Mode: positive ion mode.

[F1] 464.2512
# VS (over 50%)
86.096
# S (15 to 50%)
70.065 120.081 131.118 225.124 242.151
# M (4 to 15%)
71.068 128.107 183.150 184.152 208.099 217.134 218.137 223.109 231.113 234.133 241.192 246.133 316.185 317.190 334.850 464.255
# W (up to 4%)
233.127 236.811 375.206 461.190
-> C22H34N5O6+; most likely C22H33N5O6 as [M+H]+. No structure assigned. Likely class: Polypeptides. Elutes at 3.8 min.
Structure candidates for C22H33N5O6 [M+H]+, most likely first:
  CC(C)CC(N)C(=O)NC(CCC(N)=O)C(=O)NCC(=O)NC(Cc1ccccc1)C(=O)O (in silico), p=0.13
  CCC(C)C(N)C(=O)NC(CCC(N)=O)C(=O)NCC(=O)NC(Cc1ccccc1)C(=O)O (in silico), p=0.04
  not listed, p=0.83
Peak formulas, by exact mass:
  70.065 = C4H8N+
  86.096 = C5H12N+
  120.081 = C8H10N+
  128.107 = C7H14NO+
  131.118 = C6H15N2O+
  183.150 = C10H19N2O+
  217.134 = C13H17N2O+
  225.124 = C11H17N2O3+
  231.113 = C13H15N2O2+
  241.192 = C13H25N2O2+
  242.151 = C11H20N3O3+
  464.255 = C22H34N5O6+ (precursor)

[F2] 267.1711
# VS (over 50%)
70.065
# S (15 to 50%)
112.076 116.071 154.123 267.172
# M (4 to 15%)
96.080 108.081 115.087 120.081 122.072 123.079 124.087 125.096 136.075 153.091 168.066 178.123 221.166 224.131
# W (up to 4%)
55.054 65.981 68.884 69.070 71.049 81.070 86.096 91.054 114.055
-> The ion is C14H23N2O3+. Elutes at 3.9 min.
Peak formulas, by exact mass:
  70.065 = C4H8N+
  96.080 = C6H10N+
  108.081 = C7H10N+
  112.076 = C6H10NO+
  115.087 = C5H11N2O+
  116.071 = C5H10NO2+
  120.081 = C8H10N+
  125.096 = C8H13O+
  136.075 = C8H10NO+
  153.091 = C9H13O2+
  154.123 = C9H16NO+
  168.066 = C8H10NO3+ loss of C6H13N
  178.123 = C11H16NO+ loss of C3H7NO2
  221.166 = C13H21N2O+ loss of CH2O2
  267.172 = C14H23N2O3+ (precursor)

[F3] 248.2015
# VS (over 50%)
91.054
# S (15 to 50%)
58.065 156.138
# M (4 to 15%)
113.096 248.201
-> C16H26NO+; most likely C16H26NO as [M]+. No structure assigned. Likely class: Benzene and substituted derivatives. Elutes at 3.9 min.
Structure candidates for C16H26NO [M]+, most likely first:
  CC(=O)CCCCC[N+](C)(C)Cc1ccccc1 (in silico), p=0.23
  not listed, p=0.77
Peak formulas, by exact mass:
  58.065 = C3H8N+
  91.054 = C7H7+
  113.096 = C7H13O+
  156.138 = C9H18NO+ loss of C7H8
  248.201 = C16H26NO+ (precursor)

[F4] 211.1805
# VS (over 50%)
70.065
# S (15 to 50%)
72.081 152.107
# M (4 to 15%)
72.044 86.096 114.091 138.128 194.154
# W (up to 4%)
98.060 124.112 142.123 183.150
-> C12H23N2O+; most likely C12H22N2O as [M+H]+. No structure assigned. Likely class: Carboxylic acids and derivatives. Elutes at 3.9 min.
Peak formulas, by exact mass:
  70.065 = C4H8N+
  72.044 = C3H6NO+
  72.081 = C4H10N+
  86.096 = C5H12N+
  114.091 = C6H12NO+ loss of C6H11N
  138.128 = C9H16N+ loss of C3H7NO
  152.107 = C9H14NO+ loss of C3H9N
  194.154 = C12H20NO+ loss of NH3

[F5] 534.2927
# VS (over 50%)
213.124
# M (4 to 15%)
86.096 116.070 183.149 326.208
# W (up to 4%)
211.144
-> C26H40N5O7+; most likely C26H39N5O7 as [M+H]+. No structure assigned. Elutes at 3.9 min.
Peak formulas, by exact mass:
  86.096 = C5H12N+
  116.070 = C5H10NO2+
  183.149 = C10H19N2O+
  213.124 = C10H17N2O3+
  326.208 = C16H28N3O4+

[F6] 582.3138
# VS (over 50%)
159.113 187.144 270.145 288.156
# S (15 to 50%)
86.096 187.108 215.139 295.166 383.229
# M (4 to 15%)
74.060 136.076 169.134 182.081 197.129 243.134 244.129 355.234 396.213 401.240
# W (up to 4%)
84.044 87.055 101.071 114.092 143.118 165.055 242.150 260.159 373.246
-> C27H44N5O9+; most likely C27H43N5O9 as [M+H]+. No structure assigned. Likely class: Carboxylic acids and derivatives. Elutes at 3.9 min.
Peak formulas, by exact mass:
  74.060 = C3H8NO+
  86.096 = C5H12N+
  136.076 = C8H10NO+
  159.113 = C7H15N2O2+
  169.134 = C9H17N2O+
  182.081 = C9H12NO3+
  187.108 = C8H15N2O3+
  187.144 = C9H19N2O2+
  197.129 = C10H17N2O2+
  215.139 = C10H19N2O3+
  243.134 = C11H19N2O4+
  244.129 = C10H18N3O4+
  270.145 = C12H20N3O4+
  288.156 = C12H22N3O5+
  295.166 = C15H23N2O4+
  396.213 = C19H30N3O6+
  401.240 = C18H33N4O6+

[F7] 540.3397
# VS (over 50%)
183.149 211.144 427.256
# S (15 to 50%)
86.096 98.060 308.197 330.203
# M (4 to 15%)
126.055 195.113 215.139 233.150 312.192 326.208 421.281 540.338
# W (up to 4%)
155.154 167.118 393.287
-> C26H46N5O7+; most likely C26H45N5O7 as [M+H]+. No structure assigned. Likely class: Polypeptides. Elutes at 3.9 min.
Structure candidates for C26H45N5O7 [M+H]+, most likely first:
  CCC(C)C(N)C(=O)N1CCCC1C(=O)N1CCCC1C(=O)NC(CC(C)C)C(=O)NC(C(=O)O)C(C)O, p=0.46
  CCC(C)C(N)C(=O)N1CCCC1C(=O)N1CCCC1C(=O)NC(C(=O)NC(C(=O)O)C(C)O)C(C)CC (in silico), p=0.04
  CC(C)CC(N)C(=O)N1CCCC1C(=O)N1CCCC1C(=O)NC(CC(C)C)C(=O)NC(C(=O)O)C(C)O (in silico), p=0.03
  not listed, p=0.47
Peak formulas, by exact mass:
  86.096 = C5H12N+
  98.060 = C5H8NO+
  126.055 = C6H8NO2+
  183.149 = C10H19N2O+
  195.113 = C10H15N2O2+
  211.144 = C11H19N2O2+
  215.139 = C10H19N2O3+
  233.150 = C10H21N2O4+
  308.197 = C16H26N3O3+
  312.192 = C15H26N3O4+
  326.208 = C16H28N3O4+
  330.203 = C15H28N3O5+
  421.281 = C22H37N4O4+
  427.256 = C20H35N4O6+
  540.338 = C26H46N5O7+ (precursor)

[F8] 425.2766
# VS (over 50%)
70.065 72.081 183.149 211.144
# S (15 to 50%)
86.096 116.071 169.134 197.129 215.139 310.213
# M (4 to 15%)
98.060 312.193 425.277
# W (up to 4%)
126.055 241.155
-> C21H37N4O5+; most likely C21H36N4O5 as [M+H]+. No structure assigned. Elutes at 3.9 min.
Structure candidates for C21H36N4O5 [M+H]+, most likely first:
  CC(C)CC(N)C(=O)N1CCCC1C(=O)NC(C(=O)N1CCCC1C(=O)O)C(C)C (in silico), p=0.11
  CCC(C)C(N)C(=O)N1CCCC1C(=O)NC(C(=O)N1CCCC1C(=O)O)C(C)C (in silico), p=0.03
  not listed, p=0.86
Peak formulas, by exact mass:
  70.065 = C4H8N+
  72.081 = C4H10N+
  86.096 = C5H12N+
  98.060 = C5H8NO+
  116.071 = C5H10NO2+
  169.134 = C9H17N2O+
  183.149 = C10H19N2O+
  197.129 = C10H17N2O2+
  211.144 = C11H19N2O2+
  215.139 = C10H19N2O3+
  310.213 = C16H28N3O3+
  312.193 = C15H26N3O4+
  425.277 = C21H37N4O5+ (precursor)

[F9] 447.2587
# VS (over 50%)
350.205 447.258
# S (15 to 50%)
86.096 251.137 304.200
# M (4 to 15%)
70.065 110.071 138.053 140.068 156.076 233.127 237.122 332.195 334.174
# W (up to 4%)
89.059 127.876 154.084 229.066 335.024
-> C21H36N4NaO5+; most likely C21H36N4O5 as [M+Na]+. No structure assigned. This ion alone may not settle the call. Elutes at 3.9 min.
Peak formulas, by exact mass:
  70.065 = C4H8N+
  86.096 = C5H12N+
  110.071 = C5H8N3+
  138.053 = C5H9NNaO2+
  140.068 = C5H11NNaO2+
  156.076 = C6H10N3O2+
  233.127 = C11H18N2NaO2+
  237.122 = C10H18N2NaO3+
  251.137 = C11H20N2NaO3+
  304.200 = C15H27N3NaO2+
  332.195 = C16H27N3NaO3+
  334.174 = C15H25N3NaO4+
  350.205 = C16H29N3NaO4+ loss of C5H7NO
  447.258 = C21H36N4NaO5+ (precursor)

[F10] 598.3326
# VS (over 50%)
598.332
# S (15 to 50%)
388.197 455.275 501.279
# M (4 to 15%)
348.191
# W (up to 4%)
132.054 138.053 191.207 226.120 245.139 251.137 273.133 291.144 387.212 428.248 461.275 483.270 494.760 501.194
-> C28H45N7NaO6+; most likely C28H45N7O6 as [M+Na]+. No structure assigned. Likely class: Polypeptides. Elutes at 4.0 min.
Structure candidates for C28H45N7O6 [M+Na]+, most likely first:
  CC(C)CC(NC(=O)C1CCCN1C(=O)C(CC(C)C)NC(=O)C(N)Cc1cnc[nH]1)C(=O)N1CCCC1C(=O)O, p=0.30
  CCC(C)C(NC(=O)C1CCCN1C(=O)C(NC(=O)C(N)Cc1cnc[nH]1)C(C)CC)C(=O)N1CCCC1C(=O)O (in silico), p=0.04
  not listed, p=0.66
Peak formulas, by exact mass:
  132.054 = C5H7N3Na+
  251.137 = C11H20N2NaO3+
  387.212 = C17H28N6NaO3+
  501.279 = C23H38N6NaO5+ loss of C5H7NO
  598.332 = C28H45N7NaO6+ (precursor)

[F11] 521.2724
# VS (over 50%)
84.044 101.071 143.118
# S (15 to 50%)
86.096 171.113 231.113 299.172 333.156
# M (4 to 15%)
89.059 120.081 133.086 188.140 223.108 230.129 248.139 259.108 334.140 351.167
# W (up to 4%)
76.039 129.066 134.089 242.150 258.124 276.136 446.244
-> C24H37N6O7+; most likely C24H36N6O7 as [M+H]+. No structure assigned. Likely class: Polypeptides. Elutes at 4.0 min.
Peak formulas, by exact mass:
  84.044 = C4H6NO+
  86.096 = C5H12N+
  101.071 = C4H9N2O+
  120.081 = C8H10N+
  143.118 = C7H15N2O+
  171.113 = C8H15N2O2+
  188.140 = C8H18N3O2+
  223.108 = C11H15N2O3+
  230.129 = C13H16N3O+
  231.113 = C13H15N2O2+
  248.139 = C13H18N3O2+
  259.108 = C14H15N2O3+
  299.172 = C13H23N4O4+
  333.156 = C16H21N4O4+
  334.140 = C16H20N3O5+
  351.167 = C16H23N4O5+

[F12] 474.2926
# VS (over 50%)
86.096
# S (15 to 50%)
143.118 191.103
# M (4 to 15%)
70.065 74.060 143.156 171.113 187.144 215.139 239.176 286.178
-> C21H40N5O7+; most likely C21H39N5O7 as [M+H]+. No structure assigned. Elutes at 4.0 min.
Peak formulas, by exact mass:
  70.065 = C4H8N+
  74.060 = C3H8NO+
  86.096 = C5H12N+
  143.118 = C7H15N2O+
  171.113 = C8H15N2O2+
  187.144 = C9H19N2O2+
  191.103 = C7H15N2O4+
  215.139 = C10H19N2O3+
  239.176 = C13H23N2O2+

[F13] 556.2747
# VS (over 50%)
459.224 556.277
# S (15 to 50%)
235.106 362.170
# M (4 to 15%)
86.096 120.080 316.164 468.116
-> C26H39N5NaO7+; most likely C26H39N5O7 as [M+Na]+. No structure assigned. Likely class: Polypeptides. Elutes at 4.0 min.
Structure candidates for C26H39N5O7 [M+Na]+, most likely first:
  CCC(C)C(NC(=O)C1CCCN1C(=O)C1CCC(=O)N1)C(=O)N1CCCC1C(=O)N1CCCC1C(=O)O (in silico), p=0.09
  CC(C)CC(NC(=O)C1CCCN1C(=O)C1CCC(=O)N1)C(=O)N1CCCC1C(=O)N1CCCC1C(=O)O (in silico), p=0.04
  not listed, p=0.87
Peak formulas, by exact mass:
  86.096 = C5H12N+
  120.080 = C8H10N+
  235.106 = C10H16N2NaO3+
  459.224 = C23H31N4O6+ loss of C3H8NNaO
  556.277 = C26H39N5NaO7+ (precursor)

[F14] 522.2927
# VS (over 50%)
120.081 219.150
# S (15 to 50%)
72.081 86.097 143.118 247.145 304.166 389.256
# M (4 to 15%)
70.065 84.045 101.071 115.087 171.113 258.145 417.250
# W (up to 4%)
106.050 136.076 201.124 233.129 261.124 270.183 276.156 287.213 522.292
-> C25H40N5O7+; most likely C25H39N5O7 as [M+H]+. No structure assigned. Likely class: Polypeptides. Elutes at 4.0 min.
Peak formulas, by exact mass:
  70.065 = C4H8N+
  72.081 = C4H10N+
  84.045 = C4H6NO+
  86.097 = C5H12N+
  101.071 = C4H9N2O+
  115.087 = C5H11N2O+
  120.081 = C8H10N+
  143.118 = C7H15N2O+
  171.113 = C8H15N2O2+
  219.150 = C13H19N2O+
  247.145 = C14H19N2O2+
  258.145 = C11H20N3O4+
  304.166 = C16H22N3O3+
  389.256 = C21H33N4O3+
  417.250 = C22H33N4O4+
  522.292 = C25H40N5O7+ (precursor)

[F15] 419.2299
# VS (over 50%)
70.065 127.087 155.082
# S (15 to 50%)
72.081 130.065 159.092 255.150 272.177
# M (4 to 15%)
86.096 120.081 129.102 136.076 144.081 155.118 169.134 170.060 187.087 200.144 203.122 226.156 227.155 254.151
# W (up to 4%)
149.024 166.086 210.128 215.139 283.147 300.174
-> C21H31N4O5+; most likely C21H30N4O5 as [M+H]+. No structure assigned. Likely class: Polypeptides. Elutes at 4.0 min.
Structure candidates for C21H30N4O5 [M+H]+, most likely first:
  CC(C)C(NC(=O)C1CCCN1C(=O)CN)C(=O)NC(Cc1ccccc1)C(=O)O (in silico), p=0.16
  not listed, p=0.84
Peak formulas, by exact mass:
  70.065 = C4H8N+
  72.081 = C4H10N+
  86.096 = C5H12N+
  120.081 = C8H10N+
  127.087 = C6H11N2O+
  129.102 = C6H13N2O+
  130.065 = C9H8N+
  136.076 = C8H10NO+
  144.081 = C10H10N+
  155.082 = C7H11N2O2+
  155.118 = C8H15N2O+
  159.092 = C10H11N2+
  169.134 = C9H17N2O+
  170.060 = C11H8NO+
  187.087 = C11H11N2O+
  200.144 = C14H18N+
  227.155 = C15H19N2+
  254.151 = C12H20N3O3+
  255.150 = C16H19N2O+

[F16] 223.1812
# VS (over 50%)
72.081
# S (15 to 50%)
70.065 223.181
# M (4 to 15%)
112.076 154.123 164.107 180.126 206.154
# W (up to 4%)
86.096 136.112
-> C13H23N2O+; most likely C13H22N2O as [M+H]+. No structure assigned. Elutes at 4.0 min.
Peak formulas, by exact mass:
  70.065 = C4H8N+
  72.081 = C4H10N+
  112.076 = C6H10NO+
  154.123 = C9H16NO+ loss of C4H7N
  164.107 = C10H14NO+ loss of C3H9N
  206.154 = C13H20NO+ loss of NH3
  223.181 = C13H23N2O+ (precursor)

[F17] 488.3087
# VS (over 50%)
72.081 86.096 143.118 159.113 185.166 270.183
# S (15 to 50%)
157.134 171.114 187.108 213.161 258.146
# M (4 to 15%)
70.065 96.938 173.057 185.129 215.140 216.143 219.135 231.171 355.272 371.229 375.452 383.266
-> C22H42N5O7+; most likely C22H41N5O7 as [M+H]+. No structure assigned. Likely class: Carboxylic acids and derivatives. Elutes at 4.0 min.
Peak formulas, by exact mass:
  70.065 = C4H8N+
  72.081 = C4H10N+
  86.096 = C5H12N+
  143.118 = C7H15N2O+
  157.134 = C8H17N2O+
  159.113 = C7H15N2O2+
  171.114 = C8H15N2O2+
  185.129 = C9H17N2O2+
  185.166 = C10H21N2O+
  187.108 = C8H15N2O3+
  215.140 = C10H19N2O3+
  219.135 = C9H19N2O4+
  231.171 = C11H23N2O3+
  258.146 = C11H20N3O4+
  371.229 = C17H31N4O5+
  383.266 = C19H35N4O4+

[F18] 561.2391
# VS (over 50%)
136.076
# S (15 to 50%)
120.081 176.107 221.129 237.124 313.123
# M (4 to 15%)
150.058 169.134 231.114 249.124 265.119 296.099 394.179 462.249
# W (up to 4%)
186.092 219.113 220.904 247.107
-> C27H37N4O7S+; most likely C27H36N4O7S as [M+H]+. No structure assigned. Likely class: Polypeptides. Elutes at 4.0 min.
Structure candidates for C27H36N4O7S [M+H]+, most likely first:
  CSCCC(NC(=O)C(Cc1ccc(O)cc1)NC(=O)C(NC(=O)C(N)Cc1ccccc1)C(C)O)C(=O)O (in silico), p=0.18
  not listed, p=0.82
Peak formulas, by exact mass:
  120.081 = C8H10N+
  136.076 = C8H10NO+
  150.058 = C5H12NO2S+
  169.134 = C9H17N2O+
  176.107 = C11H14NO+
  221.129 = C12H17N2O2+
  237.124 = C12H17N2O3+
  249.124 = C13H17N2O3+
  265.119 = C13H17N2O4+
  313.123 = C17H19N3OS+•
  394.179 = C19H28N3O4S+
  462.249 = C25H36NO7+ loss of C2HN3S

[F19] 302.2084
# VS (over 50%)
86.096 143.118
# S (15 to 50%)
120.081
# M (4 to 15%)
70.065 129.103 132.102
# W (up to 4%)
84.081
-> C14H28N3O4+; most likely C14H27N3O4 as [M+H]+. No structure assigned. Elutes at 4.1 min.
Structure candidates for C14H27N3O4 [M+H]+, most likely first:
  Gly-Ile-Ile, CCC(C)C(NC(=O)C(NC(=O)CN)C(C)CC)C(=O)O, p=0.17
  Gly-Leu-Ile, CCC(C)C(NC(=O)C(CC(C)C)NC(=O)CN)C(=O)O, p=0.05
  Gly-Ile-Leu, CCC(C)C(NC(=O)CN)C(=O)NC(CC(C)C)C(=O)O, p=0.04
  not listed, p=0.74
Peak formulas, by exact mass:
  70.065 = C4H8N+
  86.096 = C5H12N+
  120.081 = C8H10N+
  129.103 = C6H13N2O+
  132.102 = C6H14NO2+
  143.118 = C7H15N2O+

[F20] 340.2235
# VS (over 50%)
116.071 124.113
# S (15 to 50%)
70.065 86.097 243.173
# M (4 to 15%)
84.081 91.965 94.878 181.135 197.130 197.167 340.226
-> C17H30N3O4+; most likely C17H29N3O4 as [M+H]+. No structure assigned. Elutes at 4.1 min.
Peak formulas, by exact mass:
  70.065 = C4H8N+
  84.081 = C5H10N+
  86.097 = C5H12N+
  116.071 = C5H10NO2+
  124.113 = C8H14N+
  243.173 = C15H21N3+•
  340.226 = C17H30N3O4+ (precursor)

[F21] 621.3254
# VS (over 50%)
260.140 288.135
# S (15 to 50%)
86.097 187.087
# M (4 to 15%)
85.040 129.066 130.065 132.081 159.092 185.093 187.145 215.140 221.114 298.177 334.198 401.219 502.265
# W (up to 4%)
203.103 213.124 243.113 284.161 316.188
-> C29H45N6O9+; most likely C29H44N6O9 as [M+H]+. No structure assigned. Likely class: Polypeptides. Elutes at 4.1 min.
Peak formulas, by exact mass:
  85.040 = C3H5N2O+
  86.097 = C5H12N+
  129.066 = C5H9N2O2+
  130.065 = C9H8N+
  132.081 = C9H10N+
  159.092 = C10H11N2+
  185.093 = C8H13N2O3+
  187.087 = C11H11N2O+
  187.145 = C9H19N2O2+
  215.140 = C10H19N2O3+
  260.140 = C14H18N3O2+
  288.135 = C15H18N3O3+
  298.177 = C14H24N3O4+
  334.198 = C14H28N3O6+
  502.265 = C25H36N5O6+

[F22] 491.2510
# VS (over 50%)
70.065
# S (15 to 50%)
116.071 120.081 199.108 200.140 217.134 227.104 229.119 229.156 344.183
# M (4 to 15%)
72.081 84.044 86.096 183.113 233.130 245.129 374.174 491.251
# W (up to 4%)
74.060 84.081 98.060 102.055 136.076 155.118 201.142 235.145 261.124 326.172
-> C24H35N4O7+; most likely C24H34N4O7 as [M+H]+. No structure assigned. Likely class: Polypeptides. Elutes at 4.1 min.
Structure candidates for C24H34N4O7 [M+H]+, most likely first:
  CC(C)C(NC(=O)C(CCC(=O)O)NC(=O)C1CCCN1C(=O)C(N)Cc1ccccc1)C(=O)O (in silico), p=0.23
  not listed, p=0.77
Peak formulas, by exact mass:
  70.065 = C4H8N+
  72.081 = C4H10N+
  84.044 = C4H6NO+
  86.096 = C5H12N+
  116.071 = C5H10NO2+
  120.081 = C8H10N+
  183.113 = C9H15N2O2+
  199.108 = C9H15N2O3+
  200.140 = C9H18N3O2+
  217.134 = C13H17N2O+
  227.104 = C10H15N2O4+
  229.119 = C10H17N2O4+
  229.156 = C11H21N2O3+
  233.130 = C13H17N2O2+
  245.129 = C14H17N2O2+
  491.251 = C24H35N4O7+ (precursor)

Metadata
Organism or sample type: Burkholderia
Instrument: Orbitrap ID-X
Extract: butanol
Medium: M20
Method: Orbitrap ID-X LC-MS/MS
Dataset: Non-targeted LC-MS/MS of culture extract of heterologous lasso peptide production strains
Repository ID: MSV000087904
